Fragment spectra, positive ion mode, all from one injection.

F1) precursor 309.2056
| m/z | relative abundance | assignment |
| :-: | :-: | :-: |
| 133.102 | 12 | C10H13+ |
| 142.085 | 11 |  |
| 151.105 | 15 |  |
| 165.095 | 26 |  |
| 165.162 | 10 | C12H21+ |
| 166.100 | 11 |  |
| 193.119 | 27 |  |
| 231.173 | 12 | C16H23O+ |
| 263.201 | 19 | C17H27O2+ |
| 267.171 | 12 |  |
| 291.195 | 100 | C18H27O3+ |
| 292.194 | 22 |  |
| 293.209 | 20 |  |
| 307.182 | 11 |  |
ID: The ion is C18H29O4+. It comes off at 5.8 min.

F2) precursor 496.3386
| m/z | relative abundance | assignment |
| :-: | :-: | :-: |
| 104.107 | 38 | C5H14NO+ |
| 184.074 | 97 |  |
| 209.076 | 6 |  |
| 258.113 | 9 |  |
| 277.152 | 6 |  |
| 289.175 | 6 |  |
| 313.274 | 14 | C19H37O3+ |
| 319.221 | 7 |  |
| 478.331 | 12 | C24H49NO6P+ |
| 479.339 | 7 |  |
| 493.283 | 7 |  |
| 494.273 | 9 |  |
| 494.319 | 6 |  |
| 496.340 | 100 | precursor |
ID: Level 3: LPC 16:0 | C24H50NO7P | [M+H]+. It comes off at 5.9 min.

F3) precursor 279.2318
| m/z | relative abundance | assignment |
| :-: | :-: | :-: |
| 81.069 | 12 | C6H9+ |
| 83.086 | 8 | C6H11+ |
| 95.086 | 16 | C7H11+ |
| 96.089 | 9 |  |
| 109.100 | 18 | C8H13+ |
| 121.100 | 13 | C9H13+ |
| 123.117 | 19 | C9H15+ |
| 137.132 | 14 | C10H17+ |
| 167.112 | 9 |  |
| 195.141 | 16 |  |
| 201.164 | 8 | C15H21+ |
| 223.173 | 11 |  |
| 243.204 | 14 |  |
| 279.233 | 100 |  |
ID: The ion is C18H31O2+. It comes off at 5.9 min.

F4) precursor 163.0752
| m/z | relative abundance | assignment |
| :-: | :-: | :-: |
| 105.034 | 48 | C7H5O+ |
| 105.059 | 4 |  |
| 106.043 | 3 |  |
| 120.051 | 1 |  |
| 132.971 | 2 |  |
| 163.075 | 100 | precursor |
ID: The ion is C10H11O2+. May be an in-source fragment. It comes off at 5.9 min.

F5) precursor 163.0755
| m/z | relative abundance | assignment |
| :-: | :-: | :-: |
| 91.054 | 12 | C7H7+ |
| 105.017 | 20 |  |
| 105.034 | 100 | C7H5O+ |
| 106.038 | 13 |  |
| 123.087 | 19 |  |
| 144.000 | 16 |  |
| 163.077 | 76 | precursor |
ID: The ion is C10H11O2+. May be an in-source fragment. It comes off at 6.0 min.

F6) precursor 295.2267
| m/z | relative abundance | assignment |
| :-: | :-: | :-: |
| 81.071 | 11 | C6H9+ |
| 93.071 | 19 | C7H9+ |
| 94.072 | 11 |  |
| 133.101 | 15 | C10H13+ |
| 135.117 | 15 | C10H15+ |
| 151.111 | 35 | C10H15O+ |
| 175.113 | 12 |  |
| 183.126 | 11 |  |
| 189.113 | 11 |  |
| 193.123 | 10 | C12H17O2+ |
| 277.215 | 100 | C18H29O2+ |
| 278.220 | 21 |  |
| 279.225 | 10 |  |
| 295.227 | 19 | precursor |
ID: The ion is C18H31O3+. It comes off at 6.1 min.

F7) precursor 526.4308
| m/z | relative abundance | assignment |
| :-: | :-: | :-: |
| 89.056 | 11 |  |
| 98.104 | 5 |  |
| 133.088 | 30 |  |
| 177.113 | 13 |  |
| 183.213 | 5 |  |
| 221.140 | 10 |  |
| 239.149 | 9 | C10H23O6+ |
| 271.131 | 6 |  |
| 327.201 | 47 | C14H31O8+ |
| 469.330 | 7 |  |
| 509.405 | 95 | C27H57O8+ |
| 510.408 | 21 |  |
| 511.416 | 5 |  |
| 526.432 | 100 | precursor |
ID: Ion C27H60NO8+, likely [M+NH4]+ of C27H56O8; structure open. Likely class: Organooxygen compounds. It comes off at 6.7 min.
Candidates for C27H56O8 [M+NH4]+, with the chance of each: CC(C)CCCCCCCCCCOCCOCCOCCOCCOCCOCCOCCO (0.15); CCCCCCCCCCCCCOCCOCCOCCOCCOCCOCCOCCO (0.13); other (0.72)

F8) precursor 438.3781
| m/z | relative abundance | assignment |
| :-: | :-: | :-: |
| 89.061 | 6 |  |
| 113.135 | 5 |  |
| 133.086 | 16 |  |
| 164.105 | 3 |  |
| 183.211 | 6 | C13H27+ |
| 239.149 | 23 | C10H23O6+ |
| 240.156 | 3 |  |
| 271.262 | 3 |  |
| 315.293 | 4 |  |
| 377.343 | 5 |  |
| 421.353 | 100 | C23H49O6+ |
| 421.415 | 4 |  |
| 422.357 | 31 |  |
| 438.378 | 26 | precursor |
ID: Ion C23H52NO6+, likely [M+NH4]+ of C23H48O6; structure open. Likely class: Organooxygen compounds. It comes off at 6.8 min.
Candidates for C23H48O6 [M+NH4]+, with the chance of each: 2-[2-[2-[2-(2-tridecoxyethoxy)ethoxy]ethoxy]ethoxy]ethanol, CCCCCCCCCCCCCOCCOCCOCCOCCOCCO (0.37); CCCCCCCCCCC(C)COCCOCCOCCOCCOCCO (in silico) (0.03); other (0.60)

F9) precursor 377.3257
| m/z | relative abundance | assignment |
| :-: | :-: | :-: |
| 89.059 | 20 |  |
| 107.071 | 7 | C4H11O3+ |
| 113.132 | 8 | C8H17+ |
| 133.086 | 30 |  |
| 134.087 | 6 |  |
| 151.097 | 6 | C6H15O4+ |
| 162.987 | 7 |  |
| 177.113 | 25 |  |
| 183.208 | 9 |  |
| 184.209 | 8 |  |
| 195.123 | 69 | C8H19O5+ |
| 196.125 | 8 |  |
| 271.259 | 10 |  |
| 377.327 | 100 | precursor |
ID: Ion C21H45O5+, likely [M+H]+ of C21H44O5; structure open. It comes off at 6.8 min.
Candidates for C21H44O5 [M+H]+, with the chance of each: 2-[2-[2-(2-tridecoxyethoxy)ethoxy]ethoxy]ethanol, CCCCCCCCCCCCCOCCOCCOCCOCCO (0.43); 2-[2-[2-[2-(11-methyldodecoxy)ethoxy]ethoxy]ethoxy]ethanol, CC(C)CCCCCCCCCCOCCOCCOCCOCCO (0.05); other (0.52)

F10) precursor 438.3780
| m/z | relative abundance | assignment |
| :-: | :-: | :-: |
| 89.060 | 10 |  |
| 133.086 | 21 |  |
| 151.087 | 6 |  |
| 177.108 | 5 |  |
| 183.211 | 7 | C13H27+ |
| 227.237 | 5 | C15H31O+ |
| 231.055 | 8 |  |
| 239.150 | 37 | C10H23O6+ |
| 240.155 | 9 |  |
| 274.183 | 6 |  |
| 421.354 | 100 | C23H49O6+ |
| 422.357 | 26 |  |
| 423.359 | 6 |  |
| 438.379 | 16 | precursor |
ID: Ion C23H52NO6+, likely [M+NH4]+ of C23H48O6; structure open. Likely class: Organooxygen compounds. It comes off at 6.8 min.
Candidates for C23H48O6 [M+NH4]+, with the chance of each: 2-[2-[2-[2-(2-tridecoxyethoxy)ethoxy]ethoxy]ethoxy]ethanol, CCCCCCCCCCCCCOCCOCCOCCOCCOCCO (0.37); CCCCCCCCCCC(C)COCCOCCOCCOCCOCCO (in silico) (0.03); other (0.60)

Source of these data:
Instrument: maXis
Study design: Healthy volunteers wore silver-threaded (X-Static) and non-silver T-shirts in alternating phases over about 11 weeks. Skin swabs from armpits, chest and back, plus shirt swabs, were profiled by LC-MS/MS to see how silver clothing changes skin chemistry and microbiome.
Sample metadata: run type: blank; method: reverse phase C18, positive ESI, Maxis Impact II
Project: Lululemon clothes study
